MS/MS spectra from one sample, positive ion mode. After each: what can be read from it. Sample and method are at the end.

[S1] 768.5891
184.0736 | 100 "C5H15NO4P+"; 768.5884 | 21 "C44H83NO7P+ (precursor)"; 262.2534 | 17 "C18H32N+"; 752.6017 | 8; 590.5519 | 3; 86.0964 | 3
[M+H]+ of PC O-36:4, C44H82NO7P (rule-based lipid annotation). Only the total of carbons and double bonds is known. Elutes at 21.7 min.

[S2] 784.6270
184.0736 | 100 "C5H15NO4P+"; 276.2691 | 47 "C19H34N+"; 766.6165 | 26; 196.0734 | 11 "C6H15NO4P+"; 604.5645 | 11 "C39H74NO3+"; 328.3209 | 5 "C20H42NO2+"; 86.0960 | 3; 96.0801 | 3; 124.9997 | 2; 135.1173 | 2
Level 4: C45H87NO7P+. Elutes at 22.2 min.

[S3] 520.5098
264.2692 | 100 "C18H34N+"; 520.5086 | 29 "C34H66NO2+ (precursor)"; 282.2804 | 13; 252.2696 | 9 "C17H34N+"; 82.0652 | 3; 95.0858 | 2
Composition C34H66NO2+; not identified further. Likely class: Sphingolipids. (p = 1.00). Elutes at 22.3 min.

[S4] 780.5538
184.0733 | 100 "C5H15NO4P+"; 196.0735 | 31 "C6H15NO4P+"; 780.5518 | 18 "C44H79NO8P+ (precursor)"; 98.0961 | 5 "C6H12N+"; 264.2688 | 3; 520.5082 | 2
phosphatidylcholine; PC 36:5; C44H78NO8P; [M+H]+. Elutes at 23.7 min.

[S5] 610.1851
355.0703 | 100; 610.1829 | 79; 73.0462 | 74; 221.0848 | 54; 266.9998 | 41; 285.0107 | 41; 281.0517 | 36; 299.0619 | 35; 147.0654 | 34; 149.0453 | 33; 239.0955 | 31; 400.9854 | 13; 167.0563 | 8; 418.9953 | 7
Unknown. Elutes at 22.9 min.

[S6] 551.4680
137.0598 | 100 "C8H9O2+"; 277.1805 | 87 "C17H25O3+"; 111.0439 | 12 "C6H7O2+"; 231.1753 | 10 "C16H23O+"; 138.0625 | 7; 161.0965 | 6 "C11H13O+"; 175.1121 | 5 "C12H15O+"; 81.0696 | 5 "C6H9+"
Ion C34H63O5+; neutral C34H62O5, RDBE 4; structure open. Elutes at 22.5 min.

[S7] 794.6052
184.0745 | 100 "C12H10NO+"; 86.0964 | 11 "C5H12N+"; 185.0772 | 10; 124.9997 | 8 "C2H6O4P+"; 196.0746 | 5 "C13H10NO+"; 262.2542 | 4; 794.6035 | 4 "C46H85NO7P+ (precursor)"
Level 3: PC O-38:5 | C46H84NO7P | [M+H]+. Elutes at 23.7 min.

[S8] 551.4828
551.4824 | 100 "C38H63O2+ (precursor)"; 309.2220 | 48 "C22H29O+"; 117.0701 | 28 "C9H9+"; 145.1013 | 27 "C11H13+"; 327.2320 | 24 "C22H31O2+"; 91.0540 | 24 "C7H7+"; 131.0857 | 23 "C10H11+"; 159.1171 | 19 "C12H15+"; 157.1017 | 19 "C12H13+"; 105.0700 | 18 "C8H9+"; 199.1485 | 17 "C15H19+"; 171.1172 | 17 "C13H15+"; 185.1328 | 16 "C14H17+"; 213.1643 | 15 "C16H21+"
Level 4: C38H63O2+. Elutes at 23.1 min.

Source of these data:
Species: Montastraea cavernosa
Instrument: impact II
Preparation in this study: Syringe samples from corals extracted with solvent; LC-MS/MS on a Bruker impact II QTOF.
Health: apparently healthy
Material: coral syringe sample
Data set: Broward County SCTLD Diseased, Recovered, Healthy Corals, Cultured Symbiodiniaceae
Keywords: Stony Coral Tissue Loss Disease, Montastraea cavernosa, Cultured Symbiodiniaceae, Field Corals, Corals, Broward County
